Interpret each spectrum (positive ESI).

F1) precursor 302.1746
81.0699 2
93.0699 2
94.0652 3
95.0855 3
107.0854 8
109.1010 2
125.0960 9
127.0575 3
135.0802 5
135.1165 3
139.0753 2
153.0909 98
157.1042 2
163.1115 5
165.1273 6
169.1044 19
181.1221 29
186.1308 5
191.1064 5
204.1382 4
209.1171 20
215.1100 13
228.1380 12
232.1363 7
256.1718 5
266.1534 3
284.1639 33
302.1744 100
Ion formula C18H24NO3+; adduct and structure open. (p = 0.99). Elutes at 9.5 min.
Peak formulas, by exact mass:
- 302.1744: precursor
- 284.1639: C18H22NO2+
- 228.1380: C15H18NO+
- 209.1171: C12H17O3+
- 191.1064: C12H15O2+
- 181.1221: C11H17O2+
- 165.1273: C11H17O+
- 163.1115: C11H15O+
- 153.0909: C9H13O2+
- 135.0802: C9H11O+
- 125.0960: C8H13O+
- 107.0854: C8H11+

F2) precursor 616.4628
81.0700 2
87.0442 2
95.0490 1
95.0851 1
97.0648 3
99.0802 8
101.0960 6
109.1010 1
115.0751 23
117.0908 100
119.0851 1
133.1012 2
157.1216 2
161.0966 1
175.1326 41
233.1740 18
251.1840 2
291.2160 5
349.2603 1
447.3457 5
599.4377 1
PPG (10), CC(O)COC(C)COC(C)COC(C)COC(C)COC(C)COC(C)COC(C)COC(C)COC(C)CO or a close isomer (C30H62O11, [M+NH4]+). (p = 0.95). Elutes at 9.2 min.
Peak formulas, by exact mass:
- 291.2160: C15H31O5+
- 233.1740: C12H25O4+
- 175.1326: C9H19O3+
- 117.0908: C6H13O2+
- 115.0751: C6H11O2+
- 101.0960: C6H13O+
- 99.0802: C6H11O+
Structure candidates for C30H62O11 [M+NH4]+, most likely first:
- PPG (10), CC(O)COC(C)COC(C)COC(C)COC(C)COC(C)COC(C)COC(C)COC(C)COC(C)CO: 48%
- CC(O)COC(C)COC(C)COC(C)COC(C)COCC(C)OCC(C)OCC(C)OCC(C)OCC(C)O: 10%
- something else: 42%

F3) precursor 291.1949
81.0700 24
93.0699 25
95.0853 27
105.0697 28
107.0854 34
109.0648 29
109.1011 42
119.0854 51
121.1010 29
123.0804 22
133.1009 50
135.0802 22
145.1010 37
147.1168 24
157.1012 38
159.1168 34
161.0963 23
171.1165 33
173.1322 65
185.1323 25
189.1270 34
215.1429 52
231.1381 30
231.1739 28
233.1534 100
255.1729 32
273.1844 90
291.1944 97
Ion formula C18H27O3+; adduct and structure open. (p = 1.00). Elutes at 9.3 min.
Peak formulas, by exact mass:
- 291.1944: precursor
- 273.1844: C18H25O2+
- 255.1729: C18H23O+
- 233.1534: C15H21O2+
- 231.1739: C16H23O+
- 231.1381: C15H19O2+
- 215.1429: C15H19O+
- 189.1270: C13H17O+
- 185.1323: C14H17+
- 173.1322: C13H17+
- 171.1165: C13H15+
- 161.0963: C11H13O+
- 159.1168: C12H15+
- 157.1012: C12H13+
- 147.1168: C11H15+
- 145.1010: C11H13+
- 135.0802: C9H11O+
- 133.1009: C10H13+
- 123.0804: C8H11O+
- 121.1010: C9H13+
- 119.0854: C9H11+
- 109.1011: C8H13+
- 109.0648: C7H9O+
- 107.0854: C8H11+
- 105.0697: C8H9+
- 95.0853: C7H11+
- 93.0699: C7H9+
- 81.0700: C6H9+

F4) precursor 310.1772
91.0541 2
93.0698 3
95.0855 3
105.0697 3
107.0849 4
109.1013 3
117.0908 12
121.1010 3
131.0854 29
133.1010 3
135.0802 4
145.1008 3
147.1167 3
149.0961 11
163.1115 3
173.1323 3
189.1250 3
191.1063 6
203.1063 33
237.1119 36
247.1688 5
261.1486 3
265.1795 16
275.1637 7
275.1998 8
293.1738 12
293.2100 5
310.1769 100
Ion formula C18H25NNaO2+; adduct and structure open. Another ion of the same compound would help confirm this. (p = 0.92). Elutes at 9.8 min.
Peak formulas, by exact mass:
- 310.1769: precursor
- 293.1738: C18H24NNaO+•
- 265.1795: C17H24NNa+•
- 247.1688: C16H23O2+
- 237.1119: C14H16NNaO+•
- 203.1063: C13H15O2+
- 191.1063: C12H15O2+
- 189.1250: C11H18NaO+
- 173.1323: C13H17+
- 163.1115: C11H15O+
- 149.0961: C10H13O+
- 147.1167: C11H15+
- 145.1008: C11H13+
- 135.0802: C9H11O+
- 133.1010: C10H13+
- 131.0854: C10H11+
- 121.1010: C9H13+
- 117.0908: C6H13O2+
- 109.1013: C8H13+
- 107.0849: C8H11+
- 105.0697: C8H9+
- 95.0855: C7H11+
- 93.0698: C7H9+
- 91.0541: C7H7+

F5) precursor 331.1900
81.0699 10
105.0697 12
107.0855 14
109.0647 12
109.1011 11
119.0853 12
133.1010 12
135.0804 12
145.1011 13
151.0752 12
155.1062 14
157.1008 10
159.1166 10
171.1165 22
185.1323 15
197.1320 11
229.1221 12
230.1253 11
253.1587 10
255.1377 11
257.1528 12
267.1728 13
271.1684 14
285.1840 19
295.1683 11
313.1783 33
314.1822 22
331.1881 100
Ion formula C20H27O4+; adduct and structure open. (p = 0.99). Elutes at 9.4 min.
Peak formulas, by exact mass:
- 331.1881: precursor
- 313.1783: C20H25O3+
- 295.1683: C20H23O2+
- 285.1840: C19H25O2+
- 271.1684: C18H23O2+
- 267.1728: C19H23O+
- 257.1528: C17H21O2+
- 255.1377: C17H19O2+
- 253.1587: C18H21O+
- 229.1221: C15H17O2+
- 197.1320: C15H17+
- 185.1323: C14H17+
- 171.1165: C13H15+
- 159.1166: C12H15+
- 157.1008: C12H13+
- 155.1062: C9H15O2+
- 151.0752: C9H11O2+
- 145.1011: C11H13+
- 135.0804: C9H11O+
- 133.1010: C10H13+
- 119.0853: C9H11+
- 109.1011: C8H13+
- 109.0647: C7H9O+
- 107.0855: C8H11+
- 105.0697: C8H9+
- 81.0699: C6H9+

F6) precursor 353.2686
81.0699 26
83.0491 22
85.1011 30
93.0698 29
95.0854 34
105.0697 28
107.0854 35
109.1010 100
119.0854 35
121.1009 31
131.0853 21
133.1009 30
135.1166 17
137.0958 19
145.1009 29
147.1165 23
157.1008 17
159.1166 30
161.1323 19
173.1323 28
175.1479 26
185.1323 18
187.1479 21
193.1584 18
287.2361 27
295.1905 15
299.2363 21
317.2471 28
Ion C21H37O4+, likely [M+H]+ of C21H36O4; structure open. (p = 0.84). Elutes at 9.8 min.
Peak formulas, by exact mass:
- 317.2471: C21H33O2+
- 299.2363: C21H31O+
- 295.1905: C17H27O4+
- 287.2361: C20H31O+
- 193.1584: C13H21O+
- 187.1479: C14H19+
- 185.1323: C14H17+
- 175.1479: C13H19+
- 173.1323: C13H17+
- 161.1323: C12H17+
- 159.1166: C12H15+
- 157.1008: C12H13+
- 147.1165: C11H15+
- 145.1009: C11H13+
- 137.0958: C9H13O+
- 135.1166: C10H15+
- 133.1009: C10H13+
- 131.0853: C10H11+
- 121.1009: C9H13+
- 119.0854: C9H11+
- 109.1010: C8H13+
- 107.0854: C8H11+
- 105.0697: C8H9+
- 95.0854: C7H11+
- 93.0698: C7H9+
- 85.1011: C6H13+
- 83.0491: C5H7O+
- 81.0699: C6H9+

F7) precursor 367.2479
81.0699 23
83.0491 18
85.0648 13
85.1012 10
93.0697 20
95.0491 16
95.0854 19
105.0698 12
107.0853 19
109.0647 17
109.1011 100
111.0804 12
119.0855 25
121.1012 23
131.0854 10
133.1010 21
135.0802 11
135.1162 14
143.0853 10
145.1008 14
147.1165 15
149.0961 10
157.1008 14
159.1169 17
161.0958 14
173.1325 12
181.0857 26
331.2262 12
Ion C21H35O5+, likely [M+H]+ of C21H34O5; structure open. (p = 0.97). Elutes at 9.7 min.
Peak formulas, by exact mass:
- 331.2262: C21H31O3+
- 181.0857: C10H13O3+
- 173.1325: C13H17+
- 161.0958: C11H13O+
- 159.1169: C12H15+
- 157.1008: C12H13+
- 149.0961: C10H13O+
- 147.1165: C11H15+
- 145.1008: C11H13+
- 143.0853: C11H11+
- 135.1162: C10H15+
- 135.0802: C9H11O+
- 133.1010: C10H13+
- 131.0854: C10H11+
- 121.1012: C9H13+
- 119.0855: C9H11+
- 111.0804: C7H11O+
- 109.1011: C8H13+
- 109.0647: C7H9O+
- 107.0853: C8H11+
- 105.0698: C8H9+
- 95.0854: C7H11+
- 95.0491: C6H7O+
- 93.0697: C7H9+
- 85.1012: C6H13+
- 85.0648: C5H9O+
- 83.0491: C5H7O+
- 81.0699: C6H9+

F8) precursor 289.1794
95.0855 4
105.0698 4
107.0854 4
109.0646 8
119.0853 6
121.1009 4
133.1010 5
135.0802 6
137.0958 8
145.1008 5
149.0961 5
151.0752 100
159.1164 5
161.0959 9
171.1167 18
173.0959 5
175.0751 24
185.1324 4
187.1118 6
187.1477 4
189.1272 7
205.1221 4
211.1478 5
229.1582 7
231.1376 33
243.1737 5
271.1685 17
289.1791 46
Ion formula C18H25O3+; adduct and structure open. (p = 1.00). Elutes at 9.5 min.
Peak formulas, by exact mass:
- 289.1791: precursor
- 271.1685: C18H23O2+
- 243.1737: C17H23O+
- 231.1376: C15H19O2+
- 229.1582: C16H21O+
- 211.1478: C16H19+
- 205.1221: C13H17O2+
- 189.1272: C13H17O+
- 187.1477: C14H19+
- 187.1118: C13H15O+
- 185.1324: C14H17+
- 175.0751: C11H11O2+
- 173.0959: C12H13O+
- 171.1167: C13H15+
- 161.0959: C11H13O+
- 159.1164: C12H15+
- 151.0752: C9H11O2+
- 149.0961: C10H13O+
- 145.1008: C11H13+
- 137.0958: C9H13O+
- 135.0802: C9H11O+
- 133.1010: C10H13+
- 121.1009: C9H13+
- 119.0853: C9H11+
- 109.0646: C7H9O+
- 107.0854: C8H11+
- 105.0698: C8H9+
- 95.0855: C7H11+

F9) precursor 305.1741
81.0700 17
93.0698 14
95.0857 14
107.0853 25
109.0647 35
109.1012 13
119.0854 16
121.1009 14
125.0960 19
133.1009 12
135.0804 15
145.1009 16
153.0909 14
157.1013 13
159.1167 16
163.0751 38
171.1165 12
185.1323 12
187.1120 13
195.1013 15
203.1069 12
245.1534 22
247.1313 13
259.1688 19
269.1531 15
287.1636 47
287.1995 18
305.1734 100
Ion formula C18H25O4+; adduct and structure open. (p = 1.00). Elutes at 9.1 min.
Peak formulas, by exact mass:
- 305.1734: precursor
- 287.1636: C18H23O3+
- 269.1531: C18H21O2+
- 259.1688: C17H23O2+
- 245.1534: C16H21O2+
- 203.1069: C13H15O2+
- 195.1013: C11H15O3+
- 187.1120: C13H15O+
- 185.1323: C14H17+
- 171.1165: C13H15+
- 163.0751: C10H11O2+
- 159.1167: C12H15+
- 157.1013: C12H13+
- 153.0909: C9H13O2+
- 145.1009: C11H13+
- 135.0804: C9H11O+
- 133.1009: C10H13+
- 125.0960: C8H13O+
- 121.1009: C9H13+
- 119.0854: C9H11+
- 109.1012: C8H13+
- 109.0647: C7H9O+
- 107.0853: C8H11+
- 95.0857: C7H11+
- 93.0698: C7H9+
- 81.0700: C6H9+

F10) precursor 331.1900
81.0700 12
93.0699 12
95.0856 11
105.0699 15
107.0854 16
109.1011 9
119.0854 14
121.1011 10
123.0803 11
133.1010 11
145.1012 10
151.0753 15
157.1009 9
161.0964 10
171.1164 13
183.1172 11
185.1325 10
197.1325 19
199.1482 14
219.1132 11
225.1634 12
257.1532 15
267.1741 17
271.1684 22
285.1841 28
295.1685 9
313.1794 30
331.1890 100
Ion formula C20H27O4+; adduct and structure open. (p = 0.99). Elutes at 9.6 min.
Peak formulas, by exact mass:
- 331.1890: precursor
- 313.1794: C20H25O3+
- 295.1685: C20H23O2+
- 285.1841: C19H25O2+
- 271.1684: C18H23O2+
- 267.1741: C19H23O+
- 257.1532: C17H21O2+
- 225.1634: C17H21+
- 199.1482: C15H19+
- 197.1325: C15H17+
- 185.1325: C14H17+
- 183.1172: C14H15+
- 171.1164: C13H15+
- 161.0964: C11H13O+
- 157.1009: C12H13+
- 151.0753: C9H11O2+
- 145.1012: C11H13+
- 133.1010: C10H13+
- 123.0803: C8H11O+
- 121.1011: C9H13+
- 119.0854: C9H11+
- 109.1011: C8H13+
- 107.0854: C8H11+
- 105.0699: C8H9+
- 95.0856: C7H11+
- 93.0699: C7H9+
- 81.0700: C6H9+

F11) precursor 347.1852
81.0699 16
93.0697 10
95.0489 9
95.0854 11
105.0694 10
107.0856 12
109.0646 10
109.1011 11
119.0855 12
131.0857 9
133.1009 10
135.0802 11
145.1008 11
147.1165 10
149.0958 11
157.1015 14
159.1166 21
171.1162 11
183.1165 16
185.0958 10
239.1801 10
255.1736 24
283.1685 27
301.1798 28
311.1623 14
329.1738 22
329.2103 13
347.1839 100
Ion formula C20H27O5+; adduct and structure open. (p = 1.00). Elutes at 9.1 min.
Peak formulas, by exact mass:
- 347.1839: precursor
- 329.1738: C20H25O4+
- 301.1798: C19H25O3+
- 283.1685: C19H23O2+
- 255.1736: C18H23O+
- 185.0958: C13H13O+
- 183.1165: C14H15+
- 171.1162: C13H15+
- 159.1166: C12H15+
- 157.1015: C12H13+
- 149.0958: C10H13O+
- 147.1165: C11H15+
- 145.1008: C11H13+
- 135.0802: C9H11O+
- 133.1009: C10H13+
- 131.0857: C10H11+
- 119.0855: C9H11+
- 109.1011: C8H13+
- 109.0646: C7H9O+
- 107.0856: C8H11+
- 105.0694: C8H9+
- 95.0854: C7H11+
- 95.0489: C6H7O+
- 93.0697: C7H9+
- 81.0699: C6H9+

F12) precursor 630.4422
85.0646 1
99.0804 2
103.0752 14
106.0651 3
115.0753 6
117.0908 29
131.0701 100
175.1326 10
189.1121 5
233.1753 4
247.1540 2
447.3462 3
Ion C30H64NO12+, likely [M+NH4]+ of C30H60O12; structure open. (p = 0.96). Elutes at 9.1 min.
Peak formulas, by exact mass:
- 189.1121: C9H17O4+
- 175.1326: C9H19O3+
- 131.0701: C6H11O3+
- 117.0908: C6H13O2+
- 115.0753: C6H11O2+
- 103.0752: C5H11O2+
Structure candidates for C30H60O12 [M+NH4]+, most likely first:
- CC(O)COC(C)COC(C)COC(C)COC(C)COC(C)COC(C)COC(C)COC(C)COC(C)C(=O)O (in silico): 9%
- CC(O)COC(C)COC(C)COC(C)COC(C)COC(C)COC(C)COC(C)COC(C)COCCC(=O)O: 6%
- something else: 85%

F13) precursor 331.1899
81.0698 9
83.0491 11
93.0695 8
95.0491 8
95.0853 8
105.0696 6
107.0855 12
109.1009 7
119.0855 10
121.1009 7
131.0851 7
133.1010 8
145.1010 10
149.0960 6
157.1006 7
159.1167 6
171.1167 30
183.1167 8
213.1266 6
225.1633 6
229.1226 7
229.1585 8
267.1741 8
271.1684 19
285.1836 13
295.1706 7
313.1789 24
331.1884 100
Ion formula C20H27O4+; adduct and structure open. (p = 1.00). Elutes at 9.0 min.
Peak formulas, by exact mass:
- 331.1884: precursor
- 313.1789: C20H25O3+
- 285.1836: C19H25O2+
- 271.1684: C18H23O2+
- 267.1741: C19H23O+
- 229.1585: C16H21O+
- 229.1226: C15H17O2+
- 225.1633: C17H21+
- 213.1266: C15H17O+
- 183.1167: C14H15+
- 171.1167: C13H15+
- 159.1167: C12H15+
- 157.1006: C12H13+
- 149.0960: C10H13O+
- 145.1010: C11H13+
- 133.1010: C10H13+
- 131.0851: C10H11+
- 121.1009: C9H13+
- 119.0855: C9H11+
- 109.1009: C8H13+
- 107.0855: C8H11+
- 105.0696: C8H9+
- 95.0853: C7H11+
- 95.0491: C6H7O+
- 93.0695: C7H9+
- 83.0491: C5H7O+
- 81.0698: C6H9+

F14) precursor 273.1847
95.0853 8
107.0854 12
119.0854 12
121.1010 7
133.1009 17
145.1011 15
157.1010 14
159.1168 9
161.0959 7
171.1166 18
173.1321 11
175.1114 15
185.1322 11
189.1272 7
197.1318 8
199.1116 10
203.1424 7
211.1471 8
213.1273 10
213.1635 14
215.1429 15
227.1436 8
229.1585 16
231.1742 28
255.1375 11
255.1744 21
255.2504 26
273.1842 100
Ion formula C18H25O2+; adduct and structure open. (p = 1.00). Elutes at 9.0 min.
Peak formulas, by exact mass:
- 273.1842: precursor
- 255.1744: C18H23O+
- 231.1742: C16H23O+
- 229.1585: C16H21O+
- 227.1436: C16H19O+
- 215.1429: C15H19O+
- 213.1635: C16H21+
- 213.1273: C15H17O+
- 211.1471: C16H19+
- 203.1424: C14H19O+
- 199.1116: C14H15O+
- 197.1318: C15H17+
- 189.1272: C13H17O+
- 185.1322: C14H17+
- 175.1114: C12H15O+
- 173.1321: C13H17+
- 171.1166: C13H15+
- 161.0959: C11H13O+
- 159.1168: C12H15+
- 157.1010: C12H13+
- 145.1011: C11H13+
- 133.1009: C10H13+
- 121.1010: C9H13+
- 119.0854: C9H11+
- 107.0854: C8H11+
- 95.0853: C7H11+

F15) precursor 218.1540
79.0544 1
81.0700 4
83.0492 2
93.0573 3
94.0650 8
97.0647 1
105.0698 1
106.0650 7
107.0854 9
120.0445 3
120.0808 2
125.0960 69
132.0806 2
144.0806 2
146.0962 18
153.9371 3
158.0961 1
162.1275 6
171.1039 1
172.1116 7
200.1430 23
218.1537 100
Ion formula C14H20NO+; adduct and structure open. (p = 0.98). Elutes at 9.7 min.
Peak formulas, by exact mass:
- 218.1537: precursor
- 200.1430: C14H18N+
- 172.1116: C12H14N+
- 162.1275: C11H16N+
- 146.0962: C10H12N+
- 125.0960: C8H13O+
- 107.0854: C8H11+
- 106.0650: C7H8N+
- 94.0650: C6H8N+
- 81.0700: C6H9+

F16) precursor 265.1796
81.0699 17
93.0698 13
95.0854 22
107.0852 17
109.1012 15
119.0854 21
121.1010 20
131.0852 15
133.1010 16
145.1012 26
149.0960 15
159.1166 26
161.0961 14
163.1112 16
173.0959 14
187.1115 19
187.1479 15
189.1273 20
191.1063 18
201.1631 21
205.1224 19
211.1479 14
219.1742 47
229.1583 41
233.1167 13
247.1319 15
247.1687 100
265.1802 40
Ion C16H25O3+, likely [M+H]+ of C16H24O3; structure open. (p = 0.89). Elutes at 9.4 min.
Peak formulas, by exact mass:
- 265.1802: precursor
- 247.1687: C16H23O2+
- 229.1583: C16H21O+
- 219.1742: C15H23O+
- 211.1479: C16H19+
- 205.1224: C13H17O2+
- 201.1631: C15H21+
- 191.1063: C12H15O2+
- 189.1273: C13H17O+
- 187.1479: C14H19+
- 187.1115: C13H15O+
- 163.1112: C11H15O+
- 161.0961: C11H13O+
- 159.1166: C12H15+
- 149.0960: C10H13O+
- 145.1012: C11H13+
- 133.1010: C10H13+
- 131.0852: C10H11+
- 121.1010: C9H13+
- 119.0854: C9H11+
- 109.1012: C8H13+
- 107.0852: C8H11+
- 95.0854: C7H11+
- 93.0698: C7H9+
- 81.0699: C6H9+

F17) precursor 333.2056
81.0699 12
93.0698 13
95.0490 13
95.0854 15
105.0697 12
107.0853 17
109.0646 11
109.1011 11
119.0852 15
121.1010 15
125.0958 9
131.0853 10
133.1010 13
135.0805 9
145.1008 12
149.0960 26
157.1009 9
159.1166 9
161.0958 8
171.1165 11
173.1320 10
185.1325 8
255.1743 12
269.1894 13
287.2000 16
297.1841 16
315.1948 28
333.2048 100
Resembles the [M+H-H2O]+ spectrum of artemisinin (CC1CCC2C(C)C(=O)OC3OC4(C)CCC1C32OO4, m/z 265.1434); the precursor differs by +C5H8. Ion formula C20H29O4+. The link is tentative. Elutes at 9.4 min.
Peak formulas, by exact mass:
- 333.2048: precursor
- 315.1948: C20H27O3+
- 297.1841: C20H25O2+
- 287.2000: C19H27O2+
- 269.1894: C19H25O+
- 255.1743: C18H23O+
- 185.1325: C14H17+
- 173.1320: C13H17+
- 161.0958: C11H13O+
- 159.1166: C12H15+
- 149.0960: C10H13O+
- 145.1008: C11H13+
- 135.0805: C9H11O+
- 133.1010: C10H13+
- 131.0853: C10H11+
- 121.1010: C9H13+
- 119.0852: C9H11+
- 109.0646: C7H9O+
- 107.0853: C8H11+
- 105.0697: C8H9+
- 95.0854: C7H11+
- 95.0490: C6H7O+
- 93.0698: C7H9+
- 81.0699: C6H9+

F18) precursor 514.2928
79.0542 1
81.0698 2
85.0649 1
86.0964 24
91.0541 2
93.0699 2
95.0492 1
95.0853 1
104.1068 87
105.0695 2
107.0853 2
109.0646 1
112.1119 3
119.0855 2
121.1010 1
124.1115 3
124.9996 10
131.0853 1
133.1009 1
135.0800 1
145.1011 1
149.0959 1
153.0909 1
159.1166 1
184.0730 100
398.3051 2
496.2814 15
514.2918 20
lysophosphatidylcholine; LPC 18:5; C26H44NO7P; [M+H]+. Elutes at 9.4 min.
Peak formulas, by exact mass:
- 514.2918: precursor
- 496.2814: C26H43NO6P+
- 184.0730: C5H15NO4P+
- 124.9996: C2H6O4P+
- 104.1068: C5H14NO+
- 86.0964: C5H12N+

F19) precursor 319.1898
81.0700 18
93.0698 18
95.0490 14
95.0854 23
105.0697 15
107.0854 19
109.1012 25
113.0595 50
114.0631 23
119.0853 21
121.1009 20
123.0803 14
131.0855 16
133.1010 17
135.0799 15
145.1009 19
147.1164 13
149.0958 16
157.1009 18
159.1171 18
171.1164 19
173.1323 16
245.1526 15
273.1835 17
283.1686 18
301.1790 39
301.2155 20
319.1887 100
Ion formula C19H27O4+; adduct and structure open. (p = 1.00). Elutes at 9.1 min.
Peak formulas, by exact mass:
- 319.1887: precursor
- 301.1790: C19H25O3+
- 283.1686: C19H23O2+
- 273.1835: C18H25O2+
- 245.1526: C16H21O2+
- 173.1323: C13H17+
- 171.1164: C13H15+
- 159.1171: C12H15+
- 157.1009: C12H13+
- 149.0958: C10H13O+
- 147.1164: C11H15+
- 145.1009: C11H13+
- 135.0799: C9H11O+
- 133.1010: C10H13+
- 131.0855: C10H11+
- 123.0803: C8H11O+
- 121.1009: C9H13+
- 119.0853: C9H11+
- 113.0595: C6H9O2+
- 109.1012: C8H13+
- 107.0854: C8H11+
- 105.0697: C8H9+
- 95.0854: C7H11+
- 95.0490: C6H7O+
- 93.0698: C7H9+
- 81.0700: C6H9+

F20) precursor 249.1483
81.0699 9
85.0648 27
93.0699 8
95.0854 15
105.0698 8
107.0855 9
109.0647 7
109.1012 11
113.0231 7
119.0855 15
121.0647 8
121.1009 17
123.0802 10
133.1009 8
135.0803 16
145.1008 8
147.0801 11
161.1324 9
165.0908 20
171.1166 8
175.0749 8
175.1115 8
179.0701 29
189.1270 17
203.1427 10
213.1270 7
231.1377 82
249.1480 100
Ion C15H21O3+, likely [M+H]+ of C15H20O3; structure open. (p = 0.86). Elutes at 9.7 min.
Peak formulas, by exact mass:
- 249.1480: precursor
- 231.1377: C15H19O2+
- 213.1270: C15H17O+
- 203.1427: C14H19O+
- 189.1270: C13H17O+
- 179.0701: C10H11O3+
- 175.1115: C12H15O+
- 175.0749: C11H11O2+
- 171.1166: C13H15+
- 165.0908: C10H13O2+
- 161.1324: C12H17+
- 147.0801: C10H11O+
- 145.1008: C11H13+
- 135.0803: C9H11O+
- 133.1009: C10H13+
- 123.0802: C8H11O+
- 121.1009: C9H13+
- 121.0647: C8H9O+
- 119.0855: C9H11+
- 113.0231: C5H5O3+
- 109.1012: C8H13+
- 109.0647: C7H9O+
- 107.0855: C8H11+
- 105.0698: C8H9+
- 95.0854: C7H11+
- 93.0699: C7H9+
- 85.0648: C5H9O+
- 81.0699: C6H9+

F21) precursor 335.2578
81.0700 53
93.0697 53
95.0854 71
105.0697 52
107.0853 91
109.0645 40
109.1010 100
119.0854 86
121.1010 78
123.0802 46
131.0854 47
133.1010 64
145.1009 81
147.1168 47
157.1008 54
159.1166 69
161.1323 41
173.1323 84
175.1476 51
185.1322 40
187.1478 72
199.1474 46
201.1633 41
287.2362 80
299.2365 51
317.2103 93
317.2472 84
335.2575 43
Ion formula C21H35O3+; adduct and structure open. (p = 1.00). Elutes at 9.9 min.
Peak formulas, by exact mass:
- 335.2575: precursor
- 317.2472: C21H33O2+
- 299.2365: C21H31O+
- 287.2362: C20H31O+
- 201.1633: C15H21+
- 187.1478: C14H19+
- 175.1476: C13H19+
- 173.1323: C13H17+
- 161.1323: C12H17+
- 159.1166: C12H15+
- 157.1008: C12H13+
- 147.1168: C11H15+
- 145.1009: C11H13+
- 133.1010: C10H13+
- 131.0854: C10H11+
- 123.0802: C8H11O+
- 121.1010: C9H13+
- 119.0854: C9H11+
- 109.1010: C8H13+
- 109.0645: C7H9O+
- 107.0853: C8H11+
- 105.0697: C8H9+
- 95.0854: C7H11+
- 93.0697: C7H9+
- 81.0700: C6H9+

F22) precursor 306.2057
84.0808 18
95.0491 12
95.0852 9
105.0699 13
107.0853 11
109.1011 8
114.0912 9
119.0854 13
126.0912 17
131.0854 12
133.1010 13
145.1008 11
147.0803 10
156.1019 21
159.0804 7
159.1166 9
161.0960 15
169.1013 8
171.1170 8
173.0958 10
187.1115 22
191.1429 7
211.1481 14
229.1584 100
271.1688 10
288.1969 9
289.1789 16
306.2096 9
Ion formula C18H28NO3+; adduct and structure open. (p = 1.00). Elutes at 9.4 min.
Peak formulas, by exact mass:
- 289.1789: C18H25O3+
- 271.1688: C18H23O2+
- 229.1584: C16H21O+
- 211.1481: C16H19+
- 191.1429: C13H19O+
- 187.1115: C13H15O+
- 173.0958: C12H13O+
- 171.1170: C13H15+
- 161.0960: C11H13O+
- 159.1166: C12H15+
- 159.0804: C11H11O+
- 156.1019: C8H14NO2+
- 147.0803: C10H11O+
- 145.1008: C11H13+
- 133.1010: C10H13+
- 131.0854: C10H11+
- 126.0912: C7H12NO+
- 119.0854: C9H11+
- 114.0912: C6H12NO+
- 109.1011: C8H13+
- 107.0853: C8H11+
- 105.0699: C8H9+
- 95.0852: C7H11+
- 95.0491: C6H7O+
- 84.0808: C5H10N+
